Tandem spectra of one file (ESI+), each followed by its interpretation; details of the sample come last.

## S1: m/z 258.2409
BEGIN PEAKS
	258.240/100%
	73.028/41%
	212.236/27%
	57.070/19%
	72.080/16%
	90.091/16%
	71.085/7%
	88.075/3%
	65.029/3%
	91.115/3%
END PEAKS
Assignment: Likely formula C15H31NO2 ([M+H]+, ion C15H32NO2+). It comes off at 6.1 min.
Annotated peaks: m/z 57.070 C4H9+; m/z 71.085 C5H11+ (loss of C10H21NO2); m/z 72.080 C4H10N+ (loss of C11H22O2); m/z 73.028 C3H5O2+ (loss of C12H27N); m/z 88.075 C4H10NO+ (loss of C11H22O); m/z 90.091 C4H12NO+ (loss of C11H20O); m/z 212.236 C14H30N+ (loss of CH2O2); m/z 258.240 C15H32NO2+ precursor

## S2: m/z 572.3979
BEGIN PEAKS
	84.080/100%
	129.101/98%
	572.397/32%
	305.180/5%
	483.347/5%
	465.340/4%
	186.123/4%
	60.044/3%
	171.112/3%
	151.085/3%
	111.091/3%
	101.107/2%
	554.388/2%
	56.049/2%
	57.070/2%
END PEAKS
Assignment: Likely formula C28H53N5O7 ([M+H]+, ion C28H54N5O7+). Likely class: Polypeptides. It comes off at 6.2 min.
Annotated peaks: m/z 84.080 C5H10N+; m/z 129.101 C6H13N2O+; m/z 305.180 C12H25N4O5+; m/z 572.397 C28H54N5O7+ precursor

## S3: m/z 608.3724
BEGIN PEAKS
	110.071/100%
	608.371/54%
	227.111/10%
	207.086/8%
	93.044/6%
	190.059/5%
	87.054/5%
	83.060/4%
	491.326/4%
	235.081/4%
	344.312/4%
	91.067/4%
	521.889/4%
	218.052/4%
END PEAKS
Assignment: Likely formula C29H49N7O7 ([M+H]+, ion C29H50N7O7+). Likely class: Polypeptides. It comes off at 6.2 min.
Annotated peaks: m/z 83.060 C4H7N2+; m/z 87.054 C3H7N2O+; m/z 93.044 C5H5N2+; m/z 110.071 C5H8N3+; m/z 190.059 C9H8N3O2+; m/z 207.086 C9H11N4O2+; m/z 608.371 C29H50N7O7+ precursor
Candidates for C29H49N7O7 [M+H]+, with the chance of each: CCCCCCCCCCCCCC(=O)NCC(=O)NC(CC(N)=O)C(=O)NC(Cc1cnc[nH]1)C(=O)NC(C)C(=O)O (in silico), p=12%; none of these, p=88%

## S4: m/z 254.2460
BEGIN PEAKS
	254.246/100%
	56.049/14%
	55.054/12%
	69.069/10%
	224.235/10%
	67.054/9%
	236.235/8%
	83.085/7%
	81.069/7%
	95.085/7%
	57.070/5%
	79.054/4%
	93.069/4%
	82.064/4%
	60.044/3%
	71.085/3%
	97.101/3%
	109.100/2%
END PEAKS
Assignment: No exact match. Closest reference: SPB 18:1;O2 ([M+H-H2O]+ 282.2791), shifted by -28.0313 (-C2H4). Ion formula C16H32NO+. The scaffold is a hypothesis. It comes off at 6.2 min.
Annotated peaks: m/z 55.054 C4H7+ (loss of C12H25NO); m/z 56.049 C3H6N+ (loss of C13H26O); m/z 57.070 C4H9+ (loss of C12H23NO); m/z 60.044 C2H6NO+ (loss of C14H26); m/z 67.054 C5H7+ (loss of C11H25NO); m/z 69.069 C5H9+ (loss of C11H23NO); m/z 71.085 C5H11+ (loss of C11H21NO); m/z 79.054 C6H7+ (loss of C10H25NO); m/z 81.069 C6H9+ (loss of C10H23NO); m/z 82.064 C5H8N+ (loss of C11H24O); m/z 83.085 C6H11+ (loss of C10H21NO); m/z 93.069 C7H9+ (loss of C9H23NO); m/z 95.085 C7H11+ (loss of C9H21NO); m/z 97.101 C7H13+ (loss of C9H19NO); m/z 109.100 C8H13+ (loss of C8H19NO); m/z 224.235 C15H30N+ (loss of CH2O); m/z 236.235 C16H30N+ (loss of H2O); m/z 254.246 C16H32NO+ precursor

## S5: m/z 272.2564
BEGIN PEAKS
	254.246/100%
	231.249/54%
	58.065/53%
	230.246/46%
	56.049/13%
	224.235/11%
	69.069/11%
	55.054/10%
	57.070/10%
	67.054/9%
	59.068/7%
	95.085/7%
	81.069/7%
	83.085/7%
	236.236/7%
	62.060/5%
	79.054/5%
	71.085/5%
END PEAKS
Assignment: Likely formula C16H33NO2 ([M+H]+, ion C16H34NO2+). It comes off at 6.2 min.
Annotated peaks: m/z 55.054 C4H7+; m/z 56.049 C3H6N+; m/z 57.070 C4H9+; m/z 58.065 C3H8N+; m/z 62.060 C2H8NO+; m/z 67.054 C5H7+; m/z 69.069 C5H9+; m/z 71.085 C5H11+; m/z 79.054 C6H7+ (loss of C10H27NO2); m/z 81.069 C6H9+ (loss of C10H25NO2); m/z 83.085 C6H11+ (loss of C10H23NO2); m/z 95.085 C7H11+ (loss of C9H23NO2); m/z 224.235 C15H30N+ (loss of CH4O2); m/z 230.246 C14H32NO+ (loss of C2H2O); m/z 236.236 C16H30N+ (loss of 2 H2O); m/z 254.246 C16H32NO+ (loss of H2O)
Candidates for C16H33NO2 [M+H]+, with the chance of each: 3-dehydrohexadecasphinganine, CCCCCCCCCCCCCC(=O)C(N)CO, p=16%; none of these, p=84%

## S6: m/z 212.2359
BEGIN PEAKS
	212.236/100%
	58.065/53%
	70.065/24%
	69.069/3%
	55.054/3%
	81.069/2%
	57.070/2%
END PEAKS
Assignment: The ion is C14H30N+. It comes off at 6.2 min.
Annotated peaks: m/z 55.054 C4H7+ (loss of C10H23N); m/z 57.070 C4H9+ (loss of C10H21N); m/z 58.065 C3H8N+ (loss of C11H22); m/z 69.069 C5H9+ (loss of C9H21N); m/z 70.065 C4H8N+ (loss of C10H22); m/z 81.069 C6H9+ (loss of C8H21N); m/z 212.236 C14H30N+ precursor

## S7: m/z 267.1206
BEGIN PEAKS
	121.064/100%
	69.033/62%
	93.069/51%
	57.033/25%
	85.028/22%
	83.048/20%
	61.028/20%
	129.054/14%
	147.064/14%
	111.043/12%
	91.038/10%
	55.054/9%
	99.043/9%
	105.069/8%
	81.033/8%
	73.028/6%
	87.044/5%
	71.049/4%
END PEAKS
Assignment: The ion is C14H19O5+. It comes off at 6.2 min.
Annotated peaks: m/z 55.054 C4H7+; m/z 57.033 C3H5O+; m/z 61.028 C2H5O2+; m/z 69.033 C4H5O+ (loss of C10H14O4); m/z 73.028 C3H5O2+ (loss of C11H14O3); m/z 81.033 C5H5O+ (loss of C9H14O4); m/z 83.048 C5H7O+ (loss of C9H12O4); m/z 85.028 C4H5O2+ (loss of C10H14O3); m/z 87.044 C4H7O2+ (loss of C10H12O3); m/z 91.038 C3H7O3+ (loss of C11H12O2); m/z 93.069 C7H9+ (loss of C7H10O5); m/z 99.043 C5H7O2+ (loss of C9H12O3); m/z 105.069 C8H9+ (loss of C6H10O5); m/z 111.043 C6H7O2+ (loss of C8H12O3); m/z 121.064 C8H9O+ (loss of C6H10O4); m/z 129.054 C6H9O3+ (loss of C8H10O2); m/z 147.064 C6H11O4+ (loss of C8H8O)
Candidates for C14H20O6 [M+H-H2O]+, with the chance of each: Cc1ccc(C2OC(CO)C(O)C(C(O)CO)O2)cc1, p=6%; Cc1ccc(C2OCC(O)C(C(O)C(O)CO)O2)cc1, p=6%; none of these, p=88%

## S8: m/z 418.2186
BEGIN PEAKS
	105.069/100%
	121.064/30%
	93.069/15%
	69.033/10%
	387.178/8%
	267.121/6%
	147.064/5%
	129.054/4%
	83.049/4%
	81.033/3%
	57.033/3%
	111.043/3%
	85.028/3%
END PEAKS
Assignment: Level 4: C22H29N5O2 | [M+Na]+. It comes off at 6.2 min.
Annotated peaks: m/z 69.033 C4H5O+; m/z 93.069 C7H9+; m/z 105.069 C8H9+; m/z 121.064 C8H9O+; m/z 267.121 C15H15N4O+ (loss of C7H14NNaO); m/z 387.178 C21H24N4NaO2+ (loss of CH5N)

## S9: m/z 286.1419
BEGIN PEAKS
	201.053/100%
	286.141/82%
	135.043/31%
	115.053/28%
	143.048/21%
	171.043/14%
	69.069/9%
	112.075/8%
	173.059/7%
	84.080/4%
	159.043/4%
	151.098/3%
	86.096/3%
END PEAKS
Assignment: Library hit: Piperine; C17H19NO3; [M+H]+; C1CCCN(C(=O)C=CC=Cc2ccc3c(c2)OCO3)C1. Belongs to Alkaloids and derivatives. It comes off at 6.4 min.
Annotated peaks: m/z 69.069 C5H9+; m/z 84.080 C5H10N+ tetrahydropyridinium (piperidine type); m/z 86.096 C5H12N+; m/z 112.075 C6H10NO+ (loss of C11H10O2); m/z 115.053 C9H7+ (loss of C8H13NO3); m/z 135.043 C8H7O2+ (loss of C9H13NO); m/z 143.048 C10H7O+ (loss of C7H13NO2); m/z 159.043 C10H7O2+ (loss of C7H13NO); m/z 171.043 C11H7O2+ (loss of C6H13NO); m/z 173.059 C11H9O2+ (loss of C6H11NO); m/z 201.053 C12H9O3+ (loss of C5H11N); m/z 286.141 C17H20NO3+ precursor

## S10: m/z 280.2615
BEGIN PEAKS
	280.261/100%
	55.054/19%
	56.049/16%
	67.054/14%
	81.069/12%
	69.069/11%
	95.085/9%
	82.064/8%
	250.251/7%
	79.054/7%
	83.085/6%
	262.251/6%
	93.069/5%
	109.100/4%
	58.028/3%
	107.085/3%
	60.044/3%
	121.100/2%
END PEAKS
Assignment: The ion is C18H34NO+. It comes off at 6.4 min.
Annotated peaks: m/z 55.054 C4H7+; m/z 56.049 C3H6N+; m/z 58.028 C2H4NO+; m/z 60.044 C2H6NO+; m/z 67.054 C5H7+; m/z 69.069 C5H9+; m/z 79.054 C6H7+; m/z 81.069 C6H9+ (loss of C12H25NO); m/z 82.064 C5H8N+ (loss of C13H26O); m/z 83.085 C6H11+ (loss of C12H23NO); m/z 93.069 C7H9+ (loss of C11H25NO); m/z 95.085 C7H11+ (loss of C11H23NO); m/z 107.085 C8H11+ (loss of C10H23NO); m/z 109.100 C8H13+ (loss of C10H21NO); m/z 121.100 C9H13+ (loss of C9H21NO); m/z 250.251 C17H32N+ (loss of CH2O); m/z 262.251 C18H32N+ (loss of H2O); m/z 280.261 C18H34NO+ precursor

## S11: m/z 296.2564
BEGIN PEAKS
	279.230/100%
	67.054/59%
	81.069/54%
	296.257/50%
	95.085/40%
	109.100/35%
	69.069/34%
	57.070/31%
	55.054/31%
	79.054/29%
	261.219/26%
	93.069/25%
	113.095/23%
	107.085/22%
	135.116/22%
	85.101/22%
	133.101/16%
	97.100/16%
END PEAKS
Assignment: The ion is C18H34NO2+. It comes off at 6.4 min.
Annotated peaks: m/z 55.054 C4H7+; m/z 57.070 C4H9+; m/z 67.054 C5H7+; m/z 69.069 C5H9+; m/z 79.054 C6H7+; m/z 81.069 C6H9+; m/z 85.101 C6H13+; m/z 93.069 C7H9+; m/z 95.085 C7H11+; m/z 97.100 C7H13+ (loss of C11H21NO2); m/z 107.085 C8H11+ (loss of C10H23NO2); m/z 109.100 C8H13+ (loss of C10H21NO2); m/z 113.095 C7H13O+ (loss of C11H21NO); m/z 133.101 C10H13+ (loss of C8H21NO2); m/z 135.116 C10H15+ (loss of C8H19NO2); m/z 261.219 C18H29O+ (loss of H2O + NH3); m/z 279.230 C18H31O2+ (loss of NH3); m/z 296.257 C18H34NO2+ precursor

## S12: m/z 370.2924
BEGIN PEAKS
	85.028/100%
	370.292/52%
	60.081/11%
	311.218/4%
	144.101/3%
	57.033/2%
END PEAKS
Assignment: CAR 14:1, C21H39NO4, [M+H]+; acylcarnitine by its class-specific fragments. It comes off at 6.5 min.
Annotated peaks: m/z 60.081 C3H10N+; m/z 85.028 C4H5O2+; m/z 370.292 C21H40NO4+ precursor

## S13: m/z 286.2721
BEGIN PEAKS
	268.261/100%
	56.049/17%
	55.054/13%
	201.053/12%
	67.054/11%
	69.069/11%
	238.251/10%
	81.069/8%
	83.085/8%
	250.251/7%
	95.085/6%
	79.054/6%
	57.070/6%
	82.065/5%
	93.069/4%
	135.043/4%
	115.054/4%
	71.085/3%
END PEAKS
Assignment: Likely formula C17H35NO2 ([M+H]+, ion C17H36NO2+). Likely class: Organooxygen compounds. It comes off at 6.5 min.
Annotated peaks: m/z 55.054 C4H7+; m/z 56.049 C3H6N+; m/z 57.070 C4H9+; m/z 67.054 C5H7+; m/z 69.069 C5H9+; m/z 79.054 C6H7+; m/z 81.069 C6H9+; m/z 82.065 C5H8N+; m/z 83.085 C6H11+; m/z 93.069 C7H9+ (loss of C10H27NO2); m/z 95.085 C7H11+ (loss of C10H25NO2); m/z 238.251 C16H32N+ (loss of CH4O2); m/z 250.251 C17H32N+ (loss of 2 H2O); m/z 268.261 C17H34NO+ (loss of H2O)

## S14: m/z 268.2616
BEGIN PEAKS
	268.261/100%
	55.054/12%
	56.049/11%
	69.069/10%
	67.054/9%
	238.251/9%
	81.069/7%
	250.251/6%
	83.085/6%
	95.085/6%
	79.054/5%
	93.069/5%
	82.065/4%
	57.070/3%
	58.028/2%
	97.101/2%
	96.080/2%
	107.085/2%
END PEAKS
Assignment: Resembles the [M+H]+ spectrum of SPB 17:1;O2 (m/z 286.2741); the precursor differs by -H2O. Ion formula C17H34NO+. Suggests water lost: an anhydro form, or an in-source dehydration ion of the same compound. The link is tentative. Co-elutes with S13, which gives this ion as a fragment: possibly formed in the source. It comes off at 6.5 min.
Annotated peaks: m/z 55.054 C4H7+; m/z 56.049 C3H6N+; m/z 57.070 C4H9+; m/z 58.028 C2H4NO+; m/z 67.054 C5H7+; m/z 69.069 C5H9+ (loss of C12H25NO); m/z 79.054 C6H7+ (loss of C11H27NO); m/z 81.069 C6H9+ (loss of C11H25NO); m/z 82.065 C5H8N+ (loss of C12H26O); m/z 83.085 C6H11+ (loss of C11H23NO); m/z 93.069 C7H9+ (loss of C10H25NO); m/z 95.085 C7H11+ (loss of C10H23NO); m/z 96.080 C6H10N+ (loss of C11H24O); m/z 97.101 C7H13+ (loss of C10H21NO); m/z 107.085 C8H11+ (loss of C9H23NO); m/z 238.251 C16H32N+ (loss of CH2O); m/z 250.251 C17H32N+ (loss of H2O); m/z 268.261 C17H34NO+ precursor

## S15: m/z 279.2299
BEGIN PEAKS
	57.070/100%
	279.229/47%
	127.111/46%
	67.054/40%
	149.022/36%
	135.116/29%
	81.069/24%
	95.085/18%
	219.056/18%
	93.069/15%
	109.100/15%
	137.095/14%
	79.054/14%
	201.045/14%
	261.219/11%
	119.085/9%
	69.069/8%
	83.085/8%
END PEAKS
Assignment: The ion is C18H31O2+. It comes off at 6.5 min.
Annotated peaks: m/z 57.070 C4H9+; m/z 67.054 C5H7+; m/z 69.069 C5H9+; m/z 79.054 C6H7+; m/z 81.069 C6H9+ (loss of C12H22O2); m/z 83.085 C6H11+ (loss of C12H20O2); m/z 93.069 C7H9+ (loss of C11H22O2); m/z 95.085 C7H11+ (loss of C11H20O2); m/z 109.100 C8H13+ (loss of C10H18O2); m/z 119.085 C9H11+ (loss of C9H20O2); m/z 127.111 C8H15O+ (loss of C10H16O); m/z 135.116 C10H15+ (loss of C8H16O2); m/z 137.095 C9H13O+ (loss of C9H18O); m/z 261.219 C18H29O+ (loss of H2O); m/z 279.229 C18H31O2+ precursor

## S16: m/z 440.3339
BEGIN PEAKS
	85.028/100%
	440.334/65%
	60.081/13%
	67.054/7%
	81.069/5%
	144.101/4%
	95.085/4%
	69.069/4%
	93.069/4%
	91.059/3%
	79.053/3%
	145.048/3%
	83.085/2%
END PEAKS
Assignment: CAR 18:2;O, C25H45NO5, [M+H]+; acylcarnitine by its class-specific fragments. It comes off at 6.6 min.
Annotated peaks: m/z 60.081 C3H10N+; m/z 67.054 C5H7+; m/z 81.069 C6H9+; m/z 85.028 C4H5O2+; m/z 144.101 C7H14NO2+; m/z 440.334 C25H46NO5+ precursor

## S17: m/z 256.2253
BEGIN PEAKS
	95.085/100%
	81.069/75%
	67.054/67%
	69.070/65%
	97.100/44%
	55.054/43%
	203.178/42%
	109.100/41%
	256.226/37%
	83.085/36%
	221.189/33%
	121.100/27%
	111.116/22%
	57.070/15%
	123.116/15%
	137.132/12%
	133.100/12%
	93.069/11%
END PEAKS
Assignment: The ion is C15H30NO2+. It comes off at 6.6 min.
Annotated peaks: m/z 55.054 C4H7+; m/z 57.070 C4H9+ (loss of C11H21NO2); m/z 67.054 C5H7+ (loss of C10H23NO2); m/z 69.070 C5H9+ (loss of C10H21NO2); m/z 81.069 C6H9+ (loss of C9H21NO2); m/z 83.085 C6H11+ (loss of C9H19NO2); m/z 93.069 C7H9+ (loss of C8H21NO2); m/z 95.085 C7H11+ (loss of C8H19NO2); m/z 97.100 C7H13+ (loss of C8H17NO2); m/z 109.100 C8H13+ (loss of C7H17NO2); m/z 111.116 C8H15+ (loss of C7H15NO2); m/z 121.100 C9H13+ (loss of C6H17NO2); m/z 123.116 C9H15+ (loss of C6H15NO2); m/z 133.100 C10H13+ (loss of C5H17NO2); m/z 137.132 C10H17+ (loss of C5H13NO2); m/z 203.178 C15H23+ (loss of 2 H2O + NH3); m/z 221.189 C15H25O+ (loss of H2O + NH3); m/z 256.226 C15H30NO2+ precursor

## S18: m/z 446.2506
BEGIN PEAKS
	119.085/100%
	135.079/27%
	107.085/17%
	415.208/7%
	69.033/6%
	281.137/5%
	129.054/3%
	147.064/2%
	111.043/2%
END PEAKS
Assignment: Likely formula C25H32O6 ([M+NH4]+, ion C25H36NO6+). It comes off at 6.7 min.
Annotated peaks: m/z 69.033 C4H5O+; m/z 107.085 C8H11+; m/z 119.085 C9H11+; m/z 135.079 C9H11O+; m/z 281.137 C15H21O5+ (loss of C10H15NO); m/z 415.208 C24H31O6+ (loss of CH5N)
Candidates for C25H32O6 [M+NH4]+, with the chance of each: Cc1ccc(C2OC(C(O)CO)C3OC(c4ccc(C)c(C)c4)OC(C)C3O2)cc1C, p=13%; Cc1ccc(C2OC3COC(c4ccc(C(C)C)cc4)OC3C(C(O)CO)O2)cc1C, p=9%; Cc1ccc(C2OCC3OC(c4ccc(C(C)C)cc4)OC(C(O)CO)C3O2)cc1C, p=5%; none of these, p=73%

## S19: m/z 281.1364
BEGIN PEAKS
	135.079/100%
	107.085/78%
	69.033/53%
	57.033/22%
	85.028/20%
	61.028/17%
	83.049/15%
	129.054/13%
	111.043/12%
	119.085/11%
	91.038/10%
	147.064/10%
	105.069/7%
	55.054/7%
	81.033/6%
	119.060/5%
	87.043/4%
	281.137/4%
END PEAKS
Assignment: The ion is C15H21O5+. It comes off at 6.7 min.
Annotated peaks: m/z 55.054 C4H7+; m/z 57.033 C3H5O+; m/z 61.028 C2H5O2+; m/z 69.033 C4H5O+; m/z 81.033 C5H5O+; m/z 83.049 C5H7O+ (loss of C10H14O4); m/z 85.028 C4H5O2+ (loss of C11H16O3); m/z 91.038 C3H7O3+ (loss of C12H14O2); m/z 105.069 C8H9+ (loss of C7H12O5); m/z 107.085 C8H11+ (loss of C7H10O5); m/z 111.043 C6H7O2+ (loss of C9H14O3); m/z 119.085 C9H11+ (loss of C6H10O5); m/z 129.054 C6H9O3+ (loss of C9H12O2); m/z 135.079 C9H11O+ (loss of C6H10O4); m/z 147.064 C6H11O4+ (loss of C9H10O); m/z 281.137 C15H21O5+ precursor
Candidates for C15H22O6 [M+H-H2O]+, with the chance of each: Cc1ccc(C2OC(CO)C(O)C(C(O)CO)O2)cc1C, p=27%; Cc1ccc(C2OCC(O)C(C(O)C(O)CO)O2)cc1C, p=9%; Cc1ccc(C2OCC(O)C(C(O)C(O)CO)O2)c(C)c1, p=7%; none of these, p=57%

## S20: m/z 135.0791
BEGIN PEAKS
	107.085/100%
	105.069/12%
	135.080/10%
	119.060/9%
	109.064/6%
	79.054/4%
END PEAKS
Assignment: The ion is C9H11O+. Likely class: Benzene and substituted derivatives. May be an in-source fragment. It comes off at 6.7 min.
Annotated peaks: m/z 105.069 C8H9+ (loss of CH2O); m/z 107.085 C8H11+ (loss of CO); m/z 109.064 C7H9O+ (loss of C2H2); m/z 135.080 C9H11O+ precursor

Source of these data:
Source: Homo sapiens
Instrument: Q Exactive
Sample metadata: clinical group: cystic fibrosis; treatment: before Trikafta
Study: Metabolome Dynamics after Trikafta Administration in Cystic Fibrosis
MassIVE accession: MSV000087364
